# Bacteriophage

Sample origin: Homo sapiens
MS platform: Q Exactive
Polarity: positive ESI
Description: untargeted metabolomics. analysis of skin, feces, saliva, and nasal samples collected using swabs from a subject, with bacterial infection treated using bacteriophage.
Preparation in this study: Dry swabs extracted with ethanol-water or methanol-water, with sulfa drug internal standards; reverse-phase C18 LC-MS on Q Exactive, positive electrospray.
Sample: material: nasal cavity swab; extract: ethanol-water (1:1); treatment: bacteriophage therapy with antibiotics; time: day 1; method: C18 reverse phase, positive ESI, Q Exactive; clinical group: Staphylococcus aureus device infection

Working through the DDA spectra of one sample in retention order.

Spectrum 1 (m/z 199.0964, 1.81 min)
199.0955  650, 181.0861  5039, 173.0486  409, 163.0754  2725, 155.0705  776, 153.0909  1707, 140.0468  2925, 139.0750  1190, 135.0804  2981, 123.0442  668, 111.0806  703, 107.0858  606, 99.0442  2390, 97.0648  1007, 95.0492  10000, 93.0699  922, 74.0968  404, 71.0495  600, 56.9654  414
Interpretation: Likely formula C10H14O4 ([M+H]+, ion C10H15O4+). Estimated probability 0.83.
Peak formulas, by exact mass: 199.0955 precursor | 181.0861 C10H13O3+ (loss of H2O) | 163.0754 C10H11O2+ (loss of 2 H2O) | 155.0705 C8H11O3+ (loss of C2H4O) | 153.0909 C9H13O2+ (loss of CH2O2) | 140.0468 C7H8O3+• | 139.0750 C8H11O2+ (loss of C2H4O2) | 135.0804 C9H11O+ (loss of CH2O2 + H2O) | 123.0442 C7H7O2+ (loss of C3H8O2) | 111.0806 C7H11O+ (loss of C3H4O3) | 107.0858 C8H11+ (loss of C2H4O4) | 99.0442 C5H7O2+ (loss of C5H8O2) | 97.0648 C6H9O+ (loss of C4H6O3) | 95.0492 C6H7O+ (loss of C4H8O3) | 93.0699 C7H9+ (loss of C3H6O4) | 71.0495 C4H7O+ (loss of C6H8O3)

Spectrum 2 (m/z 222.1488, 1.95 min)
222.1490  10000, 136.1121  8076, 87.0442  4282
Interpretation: The ion is C13H20NO2+. Estimated probability 0.99.
Peak formulas, by exact mass: 222.1490 precursor | 136.1121 C9H14N+ (loss of C4H6O2) | 87.0442 C4H7O2+ (loss of C9H13N)

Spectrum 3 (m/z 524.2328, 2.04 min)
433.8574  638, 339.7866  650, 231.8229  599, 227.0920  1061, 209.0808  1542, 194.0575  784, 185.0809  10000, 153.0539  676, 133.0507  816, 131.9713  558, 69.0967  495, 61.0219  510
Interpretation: Likely formula C22H34O13 ([M+NH4]+, ion C22H38NO13+). Estimated probability 0.95.
Peak formulas, by exact mass: 227.0920 C11H15O5+ | 209.0808 C11H13O4+ | 185.0809 C9H13O4+ | 153.0539 C8H9O3+

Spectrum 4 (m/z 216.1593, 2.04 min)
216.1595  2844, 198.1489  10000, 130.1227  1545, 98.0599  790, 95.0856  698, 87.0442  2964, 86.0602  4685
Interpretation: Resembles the [M+H]+ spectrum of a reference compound (CCCCCC(O)C=CCNCCCC(=O)O, m/z 244.1907); the precursor differs by -C2H4. That gives C11H21NO3 ([M+H]+). The scaffold is a hypothesis.
Peak formulas, by exact mass: 216.1595 precursor | 198.1489 C11H20NO2+ (loss of H2O) | 98.0599 C5H8NO+ (loss of C6H14O2) | 95.0856 C7H11+ (loss of C4H11NO3) | 87.0442 C4H7O2+ (loss of C7H15NO) | 86.0602 C4H8NO+ (loss of C7H14O2)

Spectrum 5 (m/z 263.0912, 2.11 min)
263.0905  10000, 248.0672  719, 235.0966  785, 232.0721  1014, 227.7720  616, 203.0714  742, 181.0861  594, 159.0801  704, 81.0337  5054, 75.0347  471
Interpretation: The ion is C14H15O5+. Estimated probability 0.95.
Peak formulas, by exact mass: 263.0905 precursor | 248.0672 C13H12O5+• | 235.0966 C13H15O4+ (loss of CO) | 232.0721 C13H12O4+• | 181.0861 C10H13O3+ (loss of C4H2O2) | 159.0801 C11H11O+ (loss of C3H4O4) | 81.0337 C5H5O+ (loss of C9H10O4)
Structure candidates for C14H14O5 [M+H]+, most likely first: 5-[(3,4,5-trimethoxyphenyl)methylidene]furan-2-one, COc1cc(C=C2C=CC(=O)O2)cc(OC)c1OC (0.07) | 5-(2,4,6-trimethoxyphenyl)furan-2-carbaldehyde, COc1cc(OC)c(-c2ccc(C=O)o2)c(OC)c1 (0.07) | something else (0.86)

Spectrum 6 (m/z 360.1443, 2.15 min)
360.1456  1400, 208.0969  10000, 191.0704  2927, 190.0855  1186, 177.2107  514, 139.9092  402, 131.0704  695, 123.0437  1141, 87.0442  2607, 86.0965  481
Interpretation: Likely formula C19H21NO6 ([M+H]+, ion C19H22NO6+). Estimated probability 0.84.
Peak formulas, by exact mass: 360.1456 precursor | 208.0969 C11H14NO3+ (loss of C8H8O3) | 191.0704 C11H11O3+ (loss of C8H11NO3) | 190.0855 C11H12NO2+ (loss of C8H10O4) | 131.0704 C6H11O3+ | 123.0437 C7H7O2+ | 87.0442 C4H7O2+ | 86.0965 C5H12N+
Structure candidates for C19H21NO6 [M+H]+, most likely first: Oc1ccc(C2Oc3cc(O)c(C4CCCN4)c(O)c3CC2O)cc1O (in silico) (0.11) | Oc1ccc(C2Oc3c(c(O)cc(O)c3C3CCCN3)CC2O)cc1O (in silico) (0.05) | something else (0.84)

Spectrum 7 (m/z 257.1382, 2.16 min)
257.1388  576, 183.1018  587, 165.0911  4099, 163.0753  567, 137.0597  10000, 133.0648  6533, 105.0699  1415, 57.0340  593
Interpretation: The ion is C13H21O5+. Likely class: Phenol ethers. Estimated probability 1.00.
Peak formulas, by exact mass: 257.1388 precursor | 183.1018 C10H15O3+ (loss of C3H6O2) | 165.0911 C10H13O2+ (loss of C3H8O3) | 163.0753 C10H11O2+ (loss of C3H10O3) | 137.0597 C8H9O2+ (loss of C5H12O3) | 133.0648 C9H9O+ (loss of C4H12O4) | 105.0699 C8H9+ (loss of C5H12O5) | 57.0340 C3H5O+

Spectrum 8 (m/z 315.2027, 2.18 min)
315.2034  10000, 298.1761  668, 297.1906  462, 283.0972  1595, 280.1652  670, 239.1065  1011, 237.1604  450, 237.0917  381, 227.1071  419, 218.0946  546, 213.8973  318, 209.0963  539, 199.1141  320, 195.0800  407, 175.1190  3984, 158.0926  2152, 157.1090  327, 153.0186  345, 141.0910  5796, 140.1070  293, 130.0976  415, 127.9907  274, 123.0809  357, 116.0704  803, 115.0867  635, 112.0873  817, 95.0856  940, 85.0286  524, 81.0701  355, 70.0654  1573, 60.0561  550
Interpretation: Likely formula C14H26N4O4 ([M+H]+, ion C14H27N4O4+). Likely class: Carboxylic acids and derivatives. Estimated probability 0.98.
Peak formulas, by exact mass: 315.2034 precursor | 298.1761 C14H24N3O4+ (loss of NH3) | 280.1652 C14H22N3O3+ (loss of H2O + NH3) | 237.1604 C13H21N2O2+ (loss of CH6N2O2) | 175.1190 C6H15N4O2+ (loss of C8H12O2) | 158.0926 C6H12N3O2+ (loss of C8H15NO2) | 157.1090 C6H13N4O+ (loss of C8H14O3) | 153.0186 C7H5O4+ (loss of C7H22N4) | 141.0910 C8H13O2+ (loss of C6H14N4O2) | 140.1070 C8H14NO+ (loss of C6H13N3O3) | 130.0976 C5H12N3O+ (loss of C9H15NO3) | 123.0809 C8H11O+ (loss of C6H16N4O3) | 116.0704 C5H10NO2+ (loss of C9H17N3O2) | 115.0867 C5H11N2O+ | 112.0873 C5H10N3+ | 95.0856 C7H11+ | 85.0286 C4H5O2+ | 81.0701 C6H9+ | 70.0654 C4H8N+
Structure candidates for C14H26N4O4 [M+H]+, most likely first: CCCCC(=O)CCC(=O)NC(CCCNC(=N)N)C(=O)O (in silico) (0.17) | something else (0.83)

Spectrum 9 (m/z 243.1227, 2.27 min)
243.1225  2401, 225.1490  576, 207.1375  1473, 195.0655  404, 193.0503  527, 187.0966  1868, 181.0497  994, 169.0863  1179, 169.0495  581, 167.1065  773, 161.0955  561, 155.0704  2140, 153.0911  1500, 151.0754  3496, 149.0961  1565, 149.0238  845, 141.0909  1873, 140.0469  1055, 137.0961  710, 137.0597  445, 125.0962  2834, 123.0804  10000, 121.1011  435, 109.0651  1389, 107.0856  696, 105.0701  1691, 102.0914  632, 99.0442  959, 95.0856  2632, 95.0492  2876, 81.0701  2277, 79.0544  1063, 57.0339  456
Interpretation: The ion is C12H19O5+. Estimated probability 0.99.
Peak formulas, by exact mass: 243.1225 precursor | 195.0655 C10H11O4+ (loss of C2H8O) | 187.0966 C9H15O4+ (loss of C3H4O) | 181.0497 C9H9O4+ (loss of C3H10O) | 169.0863 C9H13O3+ (loss of C3H6O2) | 169.0495 C8H9O4+ (loss of C4H10O) | 167.1065 C10H15O2+ (loss of C2H4O3) | 161.0955 C11H13O+ (loss of CH6O4) | 155.0704 C8H11O3+ (loss of C4H8O2) | 153.0911 C9H13O2+ (loss of C3H6O3) | 151.0754 C9H11O2+ (loss of C3H8O3) | 149.0961 C10H13O+ (loss of C2H6O4) | 141.0909 C8H13O2+ (loss of C4H6O3) | 140.0469 C7H8O3+• | 137.0961 C9H13O+ (loss of C3H6O4) | 137.0597 C8H9O2+ (loss of C4H10O3) | 125.0962 C8H13O+ (loss of C4H6O4) | 123.0804 C8H11O+ (loss of C4H8O4) | 121.1011 C9H13+ (loss of C3H6O5) | 109.0651 C7H9O+ (loss of C5H10O4) | 107.0856 C8H11+ (loss of C4H8O5) | 105.0701 C8H9+ (loss of C4H10O5) | 99.0442 C5H7O2+ (loss of C7H12O3) | 95.0856 C7H11+ (loss of C5H8O5) | 95.0492 C6H7O+ (loss of C6H12O4) | 81.0701 C6H9+ (loss of C6H10O5) | 79.0544 C6H7+ (loss of C6H12O5) | 57.0339 C3H5O+ (loss of C9H14O4)

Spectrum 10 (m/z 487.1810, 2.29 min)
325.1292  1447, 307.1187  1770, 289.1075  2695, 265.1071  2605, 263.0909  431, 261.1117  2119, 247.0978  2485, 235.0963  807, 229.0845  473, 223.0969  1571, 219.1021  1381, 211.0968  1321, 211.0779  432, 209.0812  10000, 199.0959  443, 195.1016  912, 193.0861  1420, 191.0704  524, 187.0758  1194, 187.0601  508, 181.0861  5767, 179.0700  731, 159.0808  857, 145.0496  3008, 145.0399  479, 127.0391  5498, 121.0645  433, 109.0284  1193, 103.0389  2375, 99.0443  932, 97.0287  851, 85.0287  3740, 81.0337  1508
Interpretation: The ion is C22H31O12+. Estimated probability 0.98.
Peak formulas, by exact mass: 325.1292 C16H21O7+ (loss of C6H10O5) | 289.1075 C16H17O5+ (loss of C6H14O7) | 265.1071 C14H17O5+ | 263.0909 C14H15O5+ | 261.1117 C15H17O4+ | 235.0963 C13H15O4+ | 223.0969 C12H15O4+ | 219.1021 C13H15O3+ | 211.0968 C11H15O4+ | 209.0812 C11H13O4+ | 199.0959 C10H15O4+ | 195.1016 C11H15O3+ | 193.0861 C11H13O3+ | 191.0704 C11H11O3+ | 187.0758 C12H11O2+ | 187.0601 C8H11O5+ | 181.0861 C10H13O3+ | 179.0700 C10H11O3+ | 159.0808 C11H11O+ | 145.0496 C6H9O4+ | 127.0391 C6H7O3+ | 121.0645 C8H9O+ | 109.0284 C6H5O2+ | 103.0389 C4H7O3+ | 99.0443 C5H7O2+ | 97.0287 C5H5O2+ | 85.0287 C4H5O2+ | 81.0337 C5H5O+

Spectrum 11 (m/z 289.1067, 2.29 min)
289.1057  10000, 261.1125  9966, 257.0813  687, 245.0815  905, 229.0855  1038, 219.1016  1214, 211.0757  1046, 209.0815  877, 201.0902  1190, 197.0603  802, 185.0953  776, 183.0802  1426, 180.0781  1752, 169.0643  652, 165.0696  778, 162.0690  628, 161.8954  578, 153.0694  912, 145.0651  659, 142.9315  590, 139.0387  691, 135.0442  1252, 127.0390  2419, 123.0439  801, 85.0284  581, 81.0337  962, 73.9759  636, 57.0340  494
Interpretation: Ion formula probably C16H17O5+. Estimated probability 0.63.
Peak formulas, by exact mass: 289.1057 precursor | 261.1125 C15H17O4+ (loss of CO) | 257.0813 C15H13O4+ (loss of CH4O) | 245.0815 C14H13O4+ (loss of C2H4O) | 229.0855 C14H13O3+ (loss of C2H4O2) | 219.1016 C13H15O3+ (loss of C3H2O2) | 211.0757 C14H11O2+ (loss of C2H6O3) | 209.0815 C11H13O4+ (loss of C5H4O) | 201.0902 C13H13O2+ (loss of C3H4O3) | 197.0603 C13H9O2+ (loss of C3H8O3) | 185.0953 C13H13O+ (loss of C3H4O4) | 183.0802 C13H11O+ (loss of C3H6O4) | 180.0781 C10H12O3+• | 169.0643 C12H9O+ (loss of C4H8O4) | 165.0696 C13H9+ (loss of C3H8O5) | 153.0694 C12H9+ (loss of C4H8O5) | 145.0651 C10H9O+ (loss of C6H8O4) | 139.0387 C7H7O3+ (loss of C9H10O2) | 135.0442 C8H7O2+ (loss of C8H10O3) | 127.0390 C6H7O3+ (loss of C10H10O2) | 123.0439 C7H7O2+ (loss of C9H10O3) | 85.0284 C4H5O2+ | 81.0337 C5H5O+ | 57.0340 C3H5O+

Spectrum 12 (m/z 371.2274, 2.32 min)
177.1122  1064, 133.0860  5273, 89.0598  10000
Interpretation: The ion is C16H35O9+. Likely class: Organooxygen compounds. Estimated probability 0.99.
Peak formulas, by exact mass: 177.1122 C8H17O4+ (loss of C8H18O5) | 133.0860 C6H13O3+ | 89.0598 C4H9O2+

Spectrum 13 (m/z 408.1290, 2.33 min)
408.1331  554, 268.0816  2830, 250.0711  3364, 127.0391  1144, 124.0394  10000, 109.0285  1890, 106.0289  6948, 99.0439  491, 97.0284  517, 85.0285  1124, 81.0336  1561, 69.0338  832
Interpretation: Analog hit: Poliothrysoside | O=C(OCC1OC(Oc2ccc(O)cc2CO)C(O)C(O)C1O)c1ccccc1 | [M+H]+ | delta +0.9952 | +N -CH. Ion C19H22NO9+, neutral C19H21NO9. The formula is firmer than the structure.
Peak formulas, by exact mass: 408.1331 precursor | 268.0816 C12H14NO6+ (loss of C7H8O3) | 250.0711 C12H12NO5+ (loss of C7H10O4) | 127.0391 C6H7O3+ | 124.0394 C6H6NO2+ | 109.0285 C6H5O2+ | 106.0289 C6H4NO+ | 97.0284 C5H5O2+ | 85.0285 C4H5O2+ | 81.0336 C5H5O+

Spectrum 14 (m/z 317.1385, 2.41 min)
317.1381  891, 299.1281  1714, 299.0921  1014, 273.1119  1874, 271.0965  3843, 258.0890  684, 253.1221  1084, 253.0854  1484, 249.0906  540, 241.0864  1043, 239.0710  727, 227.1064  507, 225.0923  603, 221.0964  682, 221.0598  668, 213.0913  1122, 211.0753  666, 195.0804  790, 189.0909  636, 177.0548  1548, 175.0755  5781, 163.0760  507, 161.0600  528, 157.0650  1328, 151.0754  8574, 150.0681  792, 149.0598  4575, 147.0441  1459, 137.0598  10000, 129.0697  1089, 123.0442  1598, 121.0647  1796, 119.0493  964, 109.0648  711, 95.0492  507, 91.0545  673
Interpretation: The ion is C18H21O5+. Estimated probability 1.00.
Peak formulas, by exact mass: 317.1381 precursor | 299.1281 C18H19O4+ (loss of H2O) | 273.1119 C16H17O4+ (loss of C2H4O) | 271.0965 C16H15O4+ (loss of C2H6O) | 253.1221 C17H17O2+ (loss of CH2O2 + H2O) | 253.0854 C16H13O3+ (loss of C2H8O2) | 249.0906 C17H13O2+ (loss of CH8O3) | 241.0864 C15H13O3+ (loss of C3H8O2) | 239.0710 C15H11O3+ (loss of C3H10O2) | 227.1064 C15H15O2+ (loss of C3H6O3) | 221.0964 C16H13O+ (loss of C2H8O4) | 221.0598 C15H9O2+ (loss of C3H12O3) | 213.0913 C14H13O2+ (loss of C4H8O3) | 211.0753 C14H11O2+ (loss of C4H10O3) | 195.0804 C14H11O+ (loss of C4H10O4) | 189.0909 C12H13O2+ (loss of C6H8O3) | 177.0548 C10H9O3+ (loss of C8H12O2) | 175.0755 C11H11O2+ (loss of C7H10O3) | 163.0760 C10H11O2+ (loss of C8H10O3) | 161.0600 C10H9O2+ (loss of C8H12O3) | 157.0650 C11H9O+ (loss of C7H12O4) | 151.0754 C9H11O2+ (loss of C9H10O3) | 149.0598 C9H9O2+ (loss of C9H12O3) | 147.0441 C9H7O2+ (loss of C9H14O3) | 137.0598 C8H9O2+ (loss of C10H12O3) | 129.0697 C10H9+ (loss of C8H12O5) | 123.0442 C7H7O2+ (loss of C11H14O3) | 121.0647 C8H9O+ (loss of C10H12O4) | 119.0493 C8H7O+ (loss of C10H14O4) | 109.0648 C7H9O+ | 95.0492 C6H7O+ | 91.0545 C7H7+

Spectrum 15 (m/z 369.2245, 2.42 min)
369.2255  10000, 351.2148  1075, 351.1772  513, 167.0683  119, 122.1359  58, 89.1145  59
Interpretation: Likely formula C18H34O6 ([M+Na]+, ion C18H34NaO6+). Estimated probability 0.98.
Peak formulas, by exact mass: 369.2255 precursor | 351.2148 C18H32NaO5+ (loss of H2O) | 167.0683 C7H12NaO3+
Structure candidates for C18H34O6 [M+Na]+, most likely first: Phloionic acid, O=C(O)CCCCCCCC(O)C(O)CCCCCCCC(=O)O (0.14) | 13-(2,3-dihydroxycyclopentyl)-6,7-dihydroxytridecanoic acid, O=C(O)CCCCC(O)C(O)CCCCCCC1CCC(O)C1O (0.03) | something else (0.83)

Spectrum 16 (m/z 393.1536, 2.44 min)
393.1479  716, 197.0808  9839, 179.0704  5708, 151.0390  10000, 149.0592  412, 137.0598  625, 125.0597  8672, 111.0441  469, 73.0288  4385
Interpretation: The ion is C20H25O8+. Likely class: Organooxygen compounds. Estimated probability 1.00.
Peak formulas, by exact mass: 197.0808 C10H13O4+ (loss of C10H12O4) | 179.0704 C10H11O3+ | 151.0390 C8H7O3+ | 149.0592 C9H9O2+ | 137.0598 C8H9O2+ | 125.0597 C7H9O2+ | 111.0441 C6H7O2+ | 73.0288 C3H5O2+

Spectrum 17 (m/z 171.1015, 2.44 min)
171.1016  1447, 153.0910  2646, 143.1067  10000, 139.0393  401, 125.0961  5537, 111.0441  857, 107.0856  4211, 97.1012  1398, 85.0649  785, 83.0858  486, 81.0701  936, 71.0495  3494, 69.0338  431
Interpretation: The ion is C9H15O3+. Estimated probability 1.00.
Peak formulas, by exact mass: 171.1016 precursor | 153.0910 C9H13O2+ (loss of H2O) | 143.1067 C8H15O2+ (loss of CO) | 125.0961 C8H13O+ (loss of CH2O2) | 111.0441 C6H7O2+ (loss of C3H8O) | 107.0856 C8H11+ (loss of CH2O2 + H2O) | 97.1012 C7H13+ (loss of C2H2O3) | 85.0649 C5H9O+ (loss of C4H6O2) | 83.0858 C6H11+ (loss of C3H4O3) | 81.0701 C6H9+ (loss of C3H6O3) | 71.0495 C4H7O+ (loss of C5H8O2) | 69.0338 C4H5O+ (loss of C5H10O2)

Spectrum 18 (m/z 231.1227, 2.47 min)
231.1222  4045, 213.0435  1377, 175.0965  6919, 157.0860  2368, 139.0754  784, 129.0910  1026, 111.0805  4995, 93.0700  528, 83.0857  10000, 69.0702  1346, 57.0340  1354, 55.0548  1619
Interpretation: The ion is C11H19O5+. Estimated probability 0.99.
Peak formulas, by exact mass: 231.1222 precursor | 175.0965 C8H15O4+ (loss of C3H4O) | 157.0860 C8H13O3+ (loss of C3H6O2) | 139.0754 C8H11O2+ (loss of C3H8O3) | 129.0910 C7H13O2+ (loss of C4H6O3) | 111.0805 C7H11O+ (loss of C4H8O4) | 93.0700 C7H9+ (loss of C4H10O5) | 83.0857 C6H11+ (loss of C5H8O5) | 69.0702 C5H9+ (loss of C6H10O5) | 57.0340 C3H5O+ (loss of C8H14O4) | 55.0548 C4H7+ (loss of C7H12O5)
Structure candidates for C11H18O5 [M+H]+, most likely first: 8-(oxiran-2-ylmethoxy)-8-oxooctanoic acid, O=C(O)CCCCCCC(=O)OCC1CO1 (0.24) | O=C1CCCCCCC(=O)OC(CO)CO1 (in silico) (0.03) | something else (0.73)
